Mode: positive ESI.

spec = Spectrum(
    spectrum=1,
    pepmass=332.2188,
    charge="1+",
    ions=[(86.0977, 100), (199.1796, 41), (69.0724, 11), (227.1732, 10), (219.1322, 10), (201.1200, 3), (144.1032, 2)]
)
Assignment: Likely formula C15H29N3O5 ([M+H]+, ion C15H30N3O5+). Confidence 0.99. RT 141 s.
Peak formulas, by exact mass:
- 199.1796 = C11H23N2O+
- 86.0977 = C5H12N+

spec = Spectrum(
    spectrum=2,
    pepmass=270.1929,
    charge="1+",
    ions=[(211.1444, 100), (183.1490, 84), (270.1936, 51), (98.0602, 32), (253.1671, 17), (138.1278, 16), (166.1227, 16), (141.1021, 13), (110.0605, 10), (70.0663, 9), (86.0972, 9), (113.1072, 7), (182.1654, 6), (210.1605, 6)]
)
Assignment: Likely formula C12H23N5O2 ([M+H]+, ion C12H24N5O2+). Likely class: Carboxylic acids and derivatives. Confidence 0.99. RT 141 s.
Ranked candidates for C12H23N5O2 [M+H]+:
- cyclo(L-Leu-Arg), CC(C)CC1NC(=O)C(CCCNC(=N)N)NC1=O: 44%
- CCC(C)C1NC(=O)C(CCCNC(=N)N)NC1=O (in silico): 7%
- not listed: 49%
Peak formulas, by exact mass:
- 270.1936 = C12H24N5O2+ (precursor)
- 253.1671 = C12H21N4O2+ (loss of NH3)
- 211.1444 = C11H19N2O2+ (loss of CH5N3)
- 210.1605 = C11H20N3O+ (loss of CH4N2O)
- 183.1490 = C10H19N2O+ (loss of C2H5N3O)
- 182.1654 = C10H20N3+ (loss of C2H4N2O2)
- 166.1227 = C10H16NO+
- 141.1021 = C7H13N2O+
- 138.1278 = C9H16N+
- 113.1072 = C6H13N2+
- 110.0605 = C6H8NO+
- 98.0602 = C5H8NO+
- 86.0972 = C5H12N+
- 70.0663 = C4H8N+

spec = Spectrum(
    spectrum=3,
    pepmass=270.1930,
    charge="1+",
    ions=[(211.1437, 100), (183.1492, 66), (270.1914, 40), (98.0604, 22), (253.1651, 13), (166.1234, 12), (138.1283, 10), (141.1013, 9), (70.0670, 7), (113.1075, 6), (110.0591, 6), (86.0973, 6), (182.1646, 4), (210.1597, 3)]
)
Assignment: Likely formula C12H23N5O2 ([M+H]+, ion C12H24N5O2+). Confidence 0.99. RT 142 s.
Ranked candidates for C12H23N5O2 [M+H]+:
- cyclo(L-Leu-Arg), CC(C)CC1NC(=O)C(CCCNC(=N)N)NC1=O: 44%
- CCC(C)C1NC(=O)C(CCCNC(=N)N)NC1=O (in silico): 7%
- not listed: 49%
Peak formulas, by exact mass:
- 270.1914 = C12H24N5O2+ (precursor)
- 253.1651 = C12H21N4O2+ (loss of NH3)
- 211.1437 = C11H19N2O2+ (loss of CH5N3)
- 183.1492 = C10H19N2O+ (loss of C2H5N3O)
- 182.1646 = C10H20N3+ (loss of C2H4N2O2)
- 166.1234 = C10H16NO+
- 138.1283 = C9H16N+
- 113.1075 = C6H13N2+
- 98.0604 = C5H8NO+
- 86.0973 = C5H12N+

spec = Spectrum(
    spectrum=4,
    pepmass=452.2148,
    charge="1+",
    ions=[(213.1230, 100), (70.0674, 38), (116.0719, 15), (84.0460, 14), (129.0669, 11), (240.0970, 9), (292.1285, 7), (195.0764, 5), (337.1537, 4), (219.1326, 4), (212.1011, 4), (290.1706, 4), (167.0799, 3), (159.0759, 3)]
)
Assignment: Likely formula C20H29N5O7 ([M+H]+, ion C20H30N5O7+). Confidence 0.98. RT 144 s.
Ranked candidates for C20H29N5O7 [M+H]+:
- NC(=O)CCC(NC(=O)C1CCC(=O)N1)C(=O)N1CCCC1C(=O)N1CCCC1C(=O)O (in silico): 21%
- not listed: 79%
Peak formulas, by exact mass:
- 292.1285 = C14H18N3O4+
- 240.0970 = C10H14N3O4+
- 213.1230 = C10H17N2O3+
- 195.0764 = C9H11N2O3+
- 129.0669 = C5H9N2O2+
- 116.0719 = C5H10NO2+

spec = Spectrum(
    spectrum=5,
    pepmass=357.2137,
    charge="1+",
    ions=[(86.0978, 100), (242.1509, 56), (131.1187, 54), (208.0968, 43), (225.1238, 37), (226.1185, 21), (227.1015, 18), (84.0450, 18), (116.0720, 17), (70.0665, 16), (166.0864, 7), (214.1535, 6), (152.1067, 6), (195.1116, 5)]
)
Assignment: Likely formula C16H28N4O5 ([M+H]+, ion C16H29N4O5+). Confidence 0.92. RT 145 s.
Ranked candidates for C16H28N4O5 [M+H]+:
- Ile-Gln-Pro, CCC(C)C(N)C(=O)NC(CCC(N)=O)C(=O)N1CCCC1C(=O)O: 29%
- Leu-Gln-Pro, CC(C)CC(N)C(=O)NC(CCC(N)=O)C(=O)N1CCCC1C(=O)O: 6%
- not listed: 65%
Peak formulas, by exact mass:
- 242.1509 = C11H20N3O3+
- 226.1185 = C10H16N3O3+
- 225.1238 = C11H17N2O3+
- 208.0968 = C11H14NO3+
- 166.0864 = C9H12NO2+
- 152.1067 = C9H14NO+
- 131.1187 = C6H15N2O+
- 116.0720 = C5H10NO2+
- 86.0978 = C5H12N+
- 84.0450 = C4H6NO+

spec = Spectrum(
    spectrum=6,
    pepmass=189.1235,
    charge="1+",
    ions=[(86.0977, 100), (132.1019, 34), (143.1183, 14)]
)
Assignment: Likely formula C8H16N2O3 ([M+H]+, ion C8H17N2O3+). Confidence 0.98. RT 147 s.
Ranked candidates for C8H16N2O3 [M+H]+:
- Gly-Ile, CCC(C)C(NC(=O)CN)C(=O)O: 16%
- Gly-Leu, CC(C)CC(NC(=O)CN)C(=O)O: 12%
- not listed: 72%
Peak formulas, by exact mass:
- 143.1183 = C7H15N2O+ (loss of CH2O2)
- 132.1019 = C6H14NO2+ (loss of C2H3NO)
- 86.0977 = C5H12N+

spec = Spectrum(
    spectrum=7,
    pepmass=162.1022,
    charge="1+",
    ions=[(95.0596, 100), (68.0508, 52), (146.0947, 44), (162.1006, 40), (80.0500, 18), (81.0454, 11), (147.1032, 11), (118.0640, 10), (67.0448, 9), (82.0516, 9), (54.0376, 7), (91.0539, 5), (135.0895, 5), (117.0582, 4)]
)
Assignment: Composition C9H12N3+; not identified further. Possibly formed in the source. Confidence 0.97. RT 149 s.
Peak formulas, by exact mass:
- 95.0596 = C5H7N2+ (loss of C4H5N)
- 91.0539 = C7H7+ (loss of C2H5N3)
- 81.0454 = C4H5N2+ (loss of C5H7N)
- 80.0500 = C5H6N+ (loss of C4H6N2)

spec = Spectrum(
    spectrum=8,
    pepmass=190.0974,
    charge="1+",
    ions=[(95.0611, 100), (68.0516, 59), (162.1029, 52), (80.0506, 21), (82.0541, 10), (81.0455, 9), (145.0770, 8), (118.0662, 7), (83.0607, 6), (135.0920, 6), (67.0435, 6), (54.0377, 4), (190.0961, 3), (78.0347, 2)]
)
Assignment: Likely formula C10H11N3O ([M+H]+, ion C10H12N3O+). Confidence 0.99. RT 150 s.
Ranked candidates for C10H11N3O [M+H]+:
- O=Cc1ccn(CCc2cnc[nH]2)c1 (in silico): 6%
- O=Cc1cccn1CCc1cnc[nH]1 (in silico): 5%
- not listed: 89%
Peak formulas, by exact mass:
- 190.0961 = C10H12N3O+ (precursor)
- 162.1029 = C9H12N3+ (loss of CO)
- 145.0770 = C9H9N2+ (loss of CH3NO)
- 135.0920 = C8H11N2+ (loss of C2HNO)
- 118.0662 = C8H8N+ (loss of C2H4N2O)
- 95.0611 = C5H7N2+ (loss of C5H5NO)
- 83.0607 = C4H7N2+
- 81.0455 = C4H5N2+
- 80.0506 = C5H6N+

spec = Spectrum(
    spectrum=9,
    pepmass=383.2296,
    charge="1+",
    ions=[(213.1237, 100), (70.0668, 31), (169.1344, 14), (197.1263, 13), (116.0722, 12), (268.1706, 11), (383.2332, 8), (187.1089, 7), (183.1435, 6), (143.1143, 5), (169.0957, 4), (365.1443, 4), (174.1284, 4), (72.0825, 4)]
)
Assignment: Likely formula C18H30N4O5 ([M+H]+, ion C18H31N4O5+). Likely class: Polypeptides. Confidence 0.94. RT 151 s.
Ranked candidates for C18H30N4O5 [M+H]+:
- Ala-Val-Pro-Pro, CC(N)C(=O)NC(C(=O)N1CCCC1C(=O)N1CCCC1C(=O)O)C(C)C: 8%
- CC(NC(=O)C(N)C(C)C)C(=O)N1CCCC1C(=O)N1CCCC1C(=O)O (in silico): 4%
- CC(NC(=O)C(NC(=O)C1CCCN1)C(C)C)C(=O)N1CCCC1C(=O)O (in silico): 3%
- not listed: 85%
Peak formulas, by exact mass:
- 383.2332 = C18H31N4O5+ (precursor)
- 268.1706 = C16H20N4+•
- 213.1237 = C10H17N2O3+
- 197.1263 = C5H17N4O4+
- 187.1089 = C8H15N2O3+
- 169.1344 = C9H17N2O+

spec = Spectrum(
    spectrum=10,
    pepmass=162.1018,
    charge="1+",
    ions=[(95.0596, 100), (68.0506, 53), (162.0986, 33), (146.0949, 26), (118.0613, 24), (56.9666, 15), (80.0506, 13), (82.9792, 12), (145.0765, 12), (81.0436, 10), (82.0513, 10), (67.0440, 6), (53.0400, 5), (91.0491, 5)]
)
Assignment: Composition C9H12N3+; not identified further. Possibly formed in the source. Confidence 0.97. RT 151 s.
Peak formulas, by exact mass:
- 145.0765 = C9H9N2+ (loss of NH3)
- 95.0596 = C5H7N2+ (loss of C4H5N)
- 80.0506 = C5H6N+ (loss of C4H6N2)
- 68.0506 = C4H6N+ (loss of C5H6N2)

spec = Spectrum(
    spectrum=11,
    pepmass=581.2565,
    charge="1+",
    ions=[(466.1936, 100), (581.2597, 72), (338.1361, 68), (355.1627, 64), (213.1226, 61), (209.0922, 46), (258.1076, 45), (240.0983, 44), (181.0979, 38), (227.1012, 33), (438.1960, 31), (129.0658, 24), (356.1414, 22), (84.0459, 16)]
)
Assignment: Likely formula C25H36N6O10 ([M+H]+, ion C25H37N6O10+). Likely class: Polypeptides. Confidence 0.98. RT 152 s.
Peak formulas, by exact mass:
- 581.2597 = C25H37N6O10+ (precursor)
- 466.1936 = C20H28N5O8+
- 438.1960 = C16H30N4O10+•
- 338.1361 = C15H20N3O6+
- 240.0983 = C10H14N3O4+
- 209.0922 = C10H13N2O3+
- 181.0979 = C9H13N2O2+
- 129.0658 = C5H9N2O2+

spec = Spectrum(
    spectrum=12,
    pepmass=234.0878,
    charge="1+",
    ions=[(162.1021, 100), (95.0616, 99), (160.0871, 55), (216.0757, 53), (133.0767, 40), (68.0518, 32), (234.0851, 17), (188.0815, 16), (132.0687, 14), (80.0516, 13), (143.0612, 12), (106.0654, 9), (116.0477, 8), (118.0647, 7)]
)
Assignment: Likely formula C11H11N3O3 ([M+H]+, ion C11H12N3O3+). Confidence 0.92. RT 159 s.
Peak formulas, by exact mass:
- 188.0815 = C10H10N3O+ (loss of CH2O2)
- 162.1021 = C9H12N3+ (loss of C2O3)
- 160.0871 = C9H10N3+ (loss of C2H2O3)
- 143.0612 = C9H7N2+ (loss of C2H5NO3)
- 133.0767 = C8H9N2+
- 132.0687 = C8H8N2+•
- 118.0647 = C8H8N+
- 106.0654 = C7H8N+
- 95.0616 = C5H7N2+

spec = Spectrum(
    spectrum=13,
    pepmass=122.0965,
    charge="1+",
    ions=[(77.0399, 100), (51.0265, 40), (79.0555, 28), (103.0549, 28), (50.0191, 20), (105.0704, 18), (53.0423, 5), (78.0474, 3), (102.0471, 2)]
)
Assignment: Composition C8H12N+; not identified further. Confidence 0.99. RT 161 s.
Peak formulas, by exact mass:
- 105.0704 = C8H9+ (loss of NH3)
- 79.0555 = C6H7+ (loss of C2H5N)
- 77.0399 = C6H5+ (loss of C2H7N)

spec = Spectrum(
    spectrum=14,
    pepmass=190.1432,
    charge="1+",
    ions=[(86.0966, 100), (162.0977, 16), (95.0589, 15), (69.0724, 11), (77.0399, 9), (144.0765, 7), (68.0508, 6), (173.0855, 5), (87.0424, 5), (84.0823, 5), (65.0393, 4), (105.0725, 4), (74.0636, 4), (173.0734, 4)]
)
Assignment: Likely formula C9H19NO3 ([M+H]+, ion C9H20NO3+). Confidence 0.90. RT 163 s.
Peak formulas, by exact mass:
- 86.0966 = C5H12N+
- 77.0399 = C6H5+
- 68.0508 = C4H6N+
- 65.0393 = C5H5+

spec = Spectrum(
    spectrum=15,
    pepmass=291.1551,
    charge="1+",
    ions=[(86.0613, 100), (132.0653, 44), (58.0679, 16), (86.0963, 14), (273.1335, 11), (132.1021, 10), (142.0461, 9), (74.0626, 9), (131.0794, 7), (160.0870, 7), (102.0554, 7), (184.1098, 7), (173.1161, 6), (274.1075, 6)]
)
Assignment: Likely formula C12H22N2O6 ([M+H]+, ion C12H23N2O6+). Confidence 0.95. RT 166 s.
Peak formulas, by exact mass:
- 132.1021 = C6H14NO2+
- 132.0653 = C5H10NO3+
- 102.0554 = C4H8NO2+
- 86.0963 = C5H12N+
- 86.0613 = C4H8NO+

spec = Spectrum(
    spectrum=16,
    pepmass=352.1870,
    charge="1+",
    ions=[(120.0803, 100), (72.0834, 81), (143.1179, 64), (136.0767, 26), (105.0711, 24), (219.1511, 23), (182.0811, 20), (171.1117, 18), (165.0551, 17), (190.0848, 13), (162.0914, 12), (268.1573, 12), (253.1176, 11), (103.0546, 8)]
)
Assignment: Likely formula C17H25N3O5 ([M+H]+, ion C17H26N3O5+). Confidence 0.94. RT 168 s.
Ranked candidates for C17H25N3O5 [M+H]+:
- Val-Ala-Tyr, CC(NC(=O)C(N)C(C)C)C(=O)NC(Cc1ccc(O)cc1)C(=O)O: 16%
- not listed: 84%
Peak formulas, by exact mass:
- 253.1176 = C12H17N2O4+ (loss of C5H9NO)
- 219.1511 = C13H19N2O+
- 182.0811 = C9H12NO3+
- 165.0551 = C9H9O3+
- 162.0914 = C10H12NO+
- 143.1179 = C7H15N2O+
- 136.0767 = C8H10NO+
- 120.0803 = C8H10N+
- 105.0711 = C8H9+
- 103.0546 = C8H7+

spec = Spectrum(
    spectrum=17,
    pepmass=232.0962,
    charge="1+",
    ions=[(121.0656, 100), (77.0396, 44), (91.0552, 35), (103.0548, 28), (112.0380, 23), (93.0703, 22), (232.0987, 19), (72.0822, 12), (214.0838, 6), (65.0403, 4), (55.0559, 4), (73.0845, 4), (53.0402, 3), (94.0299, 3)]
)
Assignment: Composition C13H14NO3+; not identified further. Confidence 0.99. RT 173 s.
Peak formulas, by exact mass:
- 232.0987 = C13H14NO3+ (precursor)
- 121.0656 = C8H9O+
- 103.0548 = C8H7+
- 93.0703 = C7H9+
- 91.0552 = C7H7+
- 77.0396 = C6H5+

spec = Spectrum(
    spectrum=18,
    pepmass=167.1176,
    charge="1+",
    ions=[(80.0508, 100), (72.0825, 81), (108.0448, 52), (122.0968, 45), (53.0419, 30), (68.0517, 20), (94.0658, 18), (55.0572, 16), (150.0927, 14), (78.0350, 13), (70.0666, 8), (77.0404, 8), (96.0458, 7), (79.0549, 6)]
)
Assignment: Likely formula C9H14N2O ([M+H]+, ion C9H15N2O+). Confidence 0.99. RT 176 s.
Peak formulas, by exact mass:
- 150.0927 = C9H12NO+ (loss of NH3)
- 122.0968 = C8H12N+ (loss of CH3NO)
- 108.0448 = C6H6NO+ (loss of C3H9N)
- 96.0458 = C5H6NO+ (loss of C4H9N)
- 94.0658 = C6H8N+ (loss of C3H7NO)
- 80.0508 = C5H6N+ (loss of C4H9NO)
- 79.0549 = C6H7+ (loss of C3H8N2O)
- 78.0350 = C5H4N+ (loss of C4H11NO)

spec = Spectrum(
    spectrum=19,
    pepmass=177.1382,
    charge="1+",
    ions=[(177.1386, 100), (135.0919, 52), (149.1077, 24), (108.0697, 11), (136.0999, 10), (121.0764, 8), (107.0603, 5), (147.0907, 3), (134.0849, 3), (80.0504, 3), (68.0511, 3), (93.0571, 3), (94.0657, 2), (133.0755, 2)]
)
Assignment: Likely formula C11H16N2 ([M+H]+, ion C11H17N2+). Confidence 0.99. RT 176 s.
Ranked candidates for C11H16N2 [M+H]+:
- 1,2,3,4,6,7,8,9-octahydropyrido[1,2-a]benzimidazole, C1CCc2c(nc3n2CCCC3)C1: 19%
- not listed: 81%
Peak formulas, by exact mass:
- 177.1386 = C11H17N2+ (precursor)
- 149.1077 = C9H13N2+ (loss of C2H4)
- 136.0999 = C8H12N2+•
- 135.0919 = C8H11N2+ (loss of C3H6)
- 133.0755 = C8H9N2+ (loss of C3H8)
- 121.0764 = C7H9N2+ (loss of C4H8)
- 107.0603 = C6H7N2+ (loss of C5H10)
- 94.0657 = C6H8N+ (loss of C5H9N)
- 80.0504 = C5H6N+ (loss of C6H11N)

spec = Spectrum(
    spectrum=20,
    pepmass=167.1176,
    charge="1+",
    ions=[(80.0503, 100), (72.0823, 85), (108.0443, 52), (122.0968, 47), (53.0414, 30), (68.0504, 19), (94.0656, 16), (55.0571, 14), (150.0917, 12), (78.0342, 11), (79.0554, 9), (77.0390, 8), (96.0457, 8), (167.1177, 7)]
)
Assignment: Likely formula C9H14N2O ([M+H]+, ion C9H15N2O+). Confidence 0.99. RT 177 s.
Peak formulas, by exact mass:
- 167.1177 = C9H15N2O+ (precursor)
- 150.0917 = C9H12NO+ (loss of NH3)
- 122.0968 = C8H12N+ (loss of CH3NO)
- 108.0443 = C6H6NO+ (loss of C3H9N)
- 96.0457 = C5H6NO+ (loss of C4H9N)
- 94.0656 = C6H8N+ (loss of C3H7NO)
- 80.0503 = C5H6N+ (loss of C4H9NO)
- 79.0554 = C6H7+ (loss of C3H8N2O)
- 78.0342 = C5H4N+ (loss of C4H11NO)
- 77.0390 = C6H5+ (loss of C3H10N2O)
- 68.0504 = C4H6N+ (loss of C5H9NO)

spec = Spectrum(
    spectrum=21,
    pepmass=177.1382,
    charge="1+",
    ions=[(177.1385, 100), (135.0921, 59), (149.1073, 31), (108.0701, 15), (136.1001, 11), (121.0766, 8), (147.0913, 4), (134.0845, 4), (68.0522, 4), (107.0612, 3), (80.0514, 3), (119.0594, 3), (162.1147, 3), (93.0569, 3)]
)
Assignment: Likely formula C11H16N2 ([M+H]+, ion C11H17N2+). Confidence 0.99. RT 177 s.
Ranked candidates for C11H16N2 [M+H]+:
- 1,2,3,4,6,7,8,9-octahydropyrido[1,2-a]benzimidazole, C1CCc2c(nc3n2CCCC3)C1: 19%
- not listed: 81%
Peak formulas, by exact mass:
- 177.1385 = C11H17N2+ (precursor)
- 149.1073 = C9H13N2+ (loss of C2H4)
- 147.0913 = C9H11N2+ (loss of C2H6)
- 136.1001 = C8H12N2+•
- 135.0921 = C8H11N2+ (loss of C3H6)
- 121.0766 = C7H9N2+ (loss of C4H8)
- 107.0612 = C6H7N2+ (loss of C5H10)

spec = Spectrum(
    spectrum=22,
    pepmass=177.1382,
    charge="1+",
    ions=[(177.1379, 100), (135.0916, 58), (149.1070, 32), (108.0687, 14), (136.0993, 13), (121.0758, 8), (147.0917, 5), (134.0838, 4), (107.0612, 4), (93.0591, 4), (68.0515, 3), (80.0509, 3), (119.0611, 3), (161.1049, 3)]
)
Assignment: Likely formula C11H16N2 ([M+H]+, ion C11H17N2+). Confidence 0.99. RT 178 s.
Ranked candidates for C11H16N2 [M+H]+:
- 1,2,3,4,6,7,8,9-octahydropyrido[1,2-a]benzimidazole, C1CCc2c(nc3n2CCCC3)C1: 19%
- not listed: 81%
Peak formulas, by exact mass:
- 177.1379 = C11H17N2+ (precursor)
- 149.1070 = C9H13N2+ (loss of C2H4)
- 147.0917 = C9H11N2+ (loss of C2H6)
- 136.0993 = C8H12N2+•
- 135.0916 = C8H11N2+ (loss of C3H6)
- 121.0758 = C7H9N2+ (loss of C4H8)
- 119.0611 = C7H7N2+ (loss of C4H10)
- 108.0687 = C6H8N2+•
- 107.0612 = C6H7N2+ (loss of C5H10)

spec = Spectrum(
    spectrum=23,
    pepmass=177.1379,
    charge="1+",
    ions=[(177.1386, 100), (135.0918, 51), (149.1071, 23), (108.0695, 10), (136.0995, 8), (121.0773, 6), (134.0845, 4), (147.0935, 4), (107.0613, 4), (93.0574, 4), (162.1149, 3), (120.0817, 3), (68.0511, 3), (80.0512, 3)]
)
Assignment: Likely formula C11H16N2 ([M+H]+, ion C11H17N2+). Confidence 0.99. RT 179 s.
Ranked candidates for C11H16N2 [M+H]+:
- 1,2,3,4,6,7,8,9-octahydropyrido[1,2-a]benzimidazole, C1CCc2c(nc3n2CCCC3)C1: 19%
- not listed: 81%
Peak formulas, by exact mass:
- 177.1386 = C11H17N2+ (precursor)
- 149.1071 = C9H13N2+ (loss of C2H4)
- 136.0995 = C8H12N2+•
- 135.0918 = C8H11N2+ (loss of C3H6)
- 121.0773 = C7H9N2+ (loss of C4H8)
- 120.0817 = C8H10N+ (loss of C3H7N)
- 108.0695 = C6H8N2+•
- 107.0613 = C6H7N2+ (loss of C5H10)

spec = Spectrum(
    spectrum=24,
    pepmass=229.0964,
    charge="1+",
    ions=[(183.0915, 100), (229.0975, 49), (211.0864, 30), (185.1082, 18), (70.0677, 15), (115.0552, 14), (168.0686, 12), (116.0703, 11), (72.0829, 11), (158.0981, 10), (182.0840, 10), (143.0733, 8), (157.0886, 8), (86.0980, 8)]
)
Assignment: Likely formula C13H12N2O2 ([M+H]+, ion C13H13N2O2+). Confidence 0.92. RT 180 s.
Peak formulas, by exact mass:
- 229.0975 = C13H13N2O2+ (precursor)
- 211.0864 = C13H11N2O+ (loss of H2O)
- 185.1082 = C12H13N2+ (loss of CO2)
- 183.0915 = C12H11N2+ (loss of CH2O2)
- 168.0686 = C11H8N2+•
- 115.0552 = C9H7+

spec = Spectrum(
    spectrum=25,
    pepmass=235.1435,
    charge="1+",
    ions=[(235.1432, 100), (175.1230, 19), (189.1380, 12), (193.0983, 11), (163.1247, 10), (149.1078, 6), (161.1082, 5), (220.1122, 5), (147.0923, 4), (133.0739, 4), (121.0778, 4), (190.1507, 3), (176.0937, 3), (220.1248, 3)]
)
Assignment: Likely formula C13H18N2O2 ([M+H]+, ion C13H19N2O2+). Confidence 0.96. RT 180 s.
Peak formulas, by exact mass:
- 235.1432 = C13H19N2O2+ (precursor)
- 193.0983 = C10H13N2O2+ (loss of C3H6)
- 189.1380 = C12H17N2+ (loss of CH2O2)
- 176.0937 = C10H12N2O+•
- 175.1230 = C11H15N2+ (loss of C2H4O2)
- 161.1082 = C10H13N2+ (loss of C3H6O2)
- 149.1078 = C9H13N2+ (loss of C4H6O2)
- 147.0923 = C9H11N2+ (loss of C4H8O2)

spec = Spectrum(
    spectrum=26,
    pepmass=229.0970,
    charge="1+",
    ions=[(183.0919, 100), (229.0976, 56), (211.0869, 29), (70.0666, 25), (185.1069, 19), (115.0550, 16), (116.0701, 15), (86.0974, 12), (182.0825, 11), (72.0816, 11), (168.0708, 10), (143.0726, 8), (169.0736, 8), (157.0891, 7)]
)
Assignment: Likely formula C13H12N2O2 ([M+H]+, ion C13H13N2O2+). Confidence 0.98. RT 181 s.
Peak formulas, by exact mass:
- 229.0976 = C13H13N2O2+ (precursor)
- 211.0869 = C13H11N2O+ (loss of H2O)
- 185.1069 = C12H13N2+ (loss of CO2)
- 183.0919 = C12H11N2+ (loss of CH2O2)
- 115.0550 = C9H7+

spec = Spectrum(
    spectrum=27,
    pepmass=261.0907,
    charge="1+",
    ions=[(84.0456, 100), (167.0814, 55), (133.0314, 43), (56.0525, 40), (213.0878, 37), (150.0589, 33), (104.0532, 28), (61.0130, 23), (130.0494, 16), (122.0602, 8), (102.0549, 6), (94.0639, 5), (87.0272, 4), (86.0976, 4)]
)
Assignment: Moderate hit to PyroGlu-Met, CSCCC(NC(=O)C1CCC(=O)N1)C(=O)O; C10H16N2O4S as [M+H]+. The formula is firmer than the structure. RT 181 s.
Peak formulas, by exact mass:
- 213.0878 = C9H13N2O4+ (loss of CH4S)
- 167.0814 = C8H11N2O2+ (loss of C2H6O2S)
- 150.0589 = C5H12NO2S+
- 133.0314 = C5H9O2S+
- 130.0494 = C5H8NO3+
- 122.0602 = C7H8NO+
- 104.0532 = C4H10NS+
- 102.0549 = C4H8NO2+
- 86.0976 = C5H12N+
- 84.0456 = C4H6NO+

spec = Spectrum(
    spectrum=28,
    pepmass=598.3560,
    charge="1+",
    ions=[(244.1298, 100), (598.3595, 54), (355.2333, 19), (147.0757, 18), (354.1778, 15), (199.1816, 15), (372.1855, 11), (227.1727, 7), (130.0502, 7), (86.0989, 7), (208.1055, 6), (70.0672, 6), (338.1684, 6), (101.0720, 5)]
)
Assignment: Likely formula C27H47N7O8 ([M+H]+, ion C27H48N7O8+). Confidence 0.99. RT 181 s.
Peak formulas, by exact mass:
- 598.3595 = C27H48N7O8+ (precursor)
- 372.1855 = C10H26N7O8+
- 354.1778 = C15H24N5O5+
- 338.1684 = C11H24N5O7+
- 208.1055 = C5H14N5O4+
- 199.1816 = C11H23N2O+
- 130.0502 = C5H8NO3+
- 101.0720 = C4H9N2O+

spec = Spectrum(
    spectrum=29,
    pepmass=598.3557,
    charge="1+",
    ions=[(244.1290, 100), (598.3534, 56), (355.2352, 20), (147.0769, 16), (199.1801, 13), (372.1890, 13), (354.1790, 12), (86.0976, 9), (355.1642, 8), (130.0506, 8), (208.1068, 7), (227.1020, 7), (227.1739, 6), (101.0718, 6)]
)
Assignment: Likely formula C27H47N7O8 ([M+H]+, ion C27H48N7O8+). Likely class: Polypeptides. Confidence 0.98. RT 183 s.
Peak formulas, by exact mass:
- 598.3534 = C27H48N7O8+ (precursor)
- 372.1890 = C15H26N5O6+
- 354.1790 = C15H24N5O5+
- 244.1290 = C10H18N3O4+
- 199.1801 = C11H23N2O+
- 147.0769 = C5H11N2O3+
- 130.0506 = C5H8NO3+
- 101.0718 = C4H9N2O+
- 86.0976 = C5H12N+

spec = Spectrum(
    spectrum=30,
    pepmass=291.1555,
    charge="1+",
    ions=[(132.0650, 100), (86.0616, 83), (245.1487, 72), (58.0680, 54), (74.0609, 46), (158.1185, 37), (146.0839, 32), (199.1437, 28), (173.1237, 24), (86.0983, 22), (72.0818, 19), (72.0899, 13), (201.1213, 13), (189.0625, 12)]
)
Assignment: Likely formula C12H22N2O6 ([M+H]+, ion C12H23N2O6+). Likely class: Carboxylic acids and derivatives. Confidence 0.94. RT 183 s.
Peak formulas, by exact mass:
- 245.1487 = C11H21N2O4+ (loss of CH2O2)
- 199.1437 = C10H19N2O2+ (loss of C2H4O4)
- 158.1185 = C8H16NO2+
- 146.0839 = C9H10N2+•
- 132.0650 = C5H10NO3+
- 74.0609 = C3H8NO+
- 72.0818 = C4H10N+

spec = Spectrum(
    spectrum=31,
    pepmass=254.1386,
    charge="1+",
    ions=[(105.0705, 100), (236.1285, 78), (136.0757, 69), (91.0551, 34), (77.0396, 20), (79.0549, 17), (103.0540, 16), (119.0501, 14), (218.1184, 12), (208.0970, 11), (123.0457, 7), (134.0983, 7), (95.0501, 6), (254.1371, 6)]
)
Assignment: Likely formula C13H19NO4 ([M+H]+, ion C13H20NO4+). Confidence 0.84. RT 184 s.
Peak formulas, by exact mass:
- 254.1371 = C13H20NO4+ (precursor)
- 236.1285 = C13H18NO3+ (loss of H2O)
- 218.1184 = C13H16NO2+ (loss of 2 H2O)
- 208.0970 = C11H14NO3+ (loss of C2H6O)
- 136.0757 = C8H10NO+
- 119.0501 = C8H7O+
- 105.0705 = C8H9+
- 103.0540 = C8H7+
- 95.0501 = C6H7O+
- 91.0551 = C7H7+
- 79.0549 = C6H7+
- 77.0396 = C6H5+

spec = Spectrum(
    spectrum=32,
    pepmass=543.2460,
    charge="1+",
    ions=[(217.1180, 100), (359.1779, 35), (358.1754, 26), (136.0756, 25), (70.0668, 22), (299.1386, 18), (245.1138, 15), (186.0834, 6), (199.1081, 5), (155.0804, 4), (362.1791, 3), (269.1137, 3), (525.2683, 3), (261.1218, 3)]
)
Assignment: Likely formula C27H34N4O8 ([M+H]+, ion C27H35N4O8+). Confidence 0.96. RT 186 s.
Ranked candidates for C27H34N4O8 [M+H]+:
- CC(O)C(NC(=O)C1CCCN1C(=O)C(Cc1ccc(O)cc1)NC(=O)C(N)Cc1ccc(O)cc1)C(=O)O (in silico): 14%
- not listed: 86%
Peak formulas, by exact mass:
- 359.1779 = C23H23N2O2+
- 358.1754 = C19H24N3O4+
- 299.1386 = C17H19N2O3+
- 245.1138 = C10H17N2O5+
- 217.1180 = C9H17N2O4+
- 199.1081 = C9H15N2O3+
- 136.0756 = C8H10NO+

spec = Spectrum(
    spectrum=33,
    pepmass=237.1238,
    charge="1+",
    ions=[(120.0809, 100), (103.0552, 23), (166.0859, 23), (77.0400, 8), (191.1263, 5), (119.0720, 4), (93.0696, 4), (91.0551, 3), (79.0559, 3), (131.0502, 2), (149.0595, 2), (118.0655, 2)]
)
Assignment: Likely formula C12H16N2O3 ([M+H]+, ion C12H17N2O3+). Confidence 0.96. RT 188 s.
Ranked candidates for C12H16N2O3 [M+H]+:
- 2-(ethylcarbamoylamino)-3-phenylpropanoic acid, CCNC(=O)NC(Cc1ccccc1)C(=O)O: 14%
- Ala-phe, CC(N)C(=O)NC(Cc1ccccc1)C(=O)O: 11%
- beta-Ala-Phe, NCCC(=O)NC(Cc1ccccc1)C(=O)O: 5%
- not listed: 70%
Peak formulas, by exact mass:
- 166.0859 = C9H12NO2+ (loss of C3H5NO)
- 120.0809 = C8H10N+
- 103.0552 = C8H7+

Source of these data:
Source given for the study: vinegar
Acquired on: Agilent 5977B,  TripleTOF5600
Material: commercial vinegar
Title: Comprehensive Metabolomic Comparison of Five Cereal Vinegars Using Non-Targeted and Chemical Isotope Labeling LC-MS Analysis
Keywords: GC-MS, LC-MS
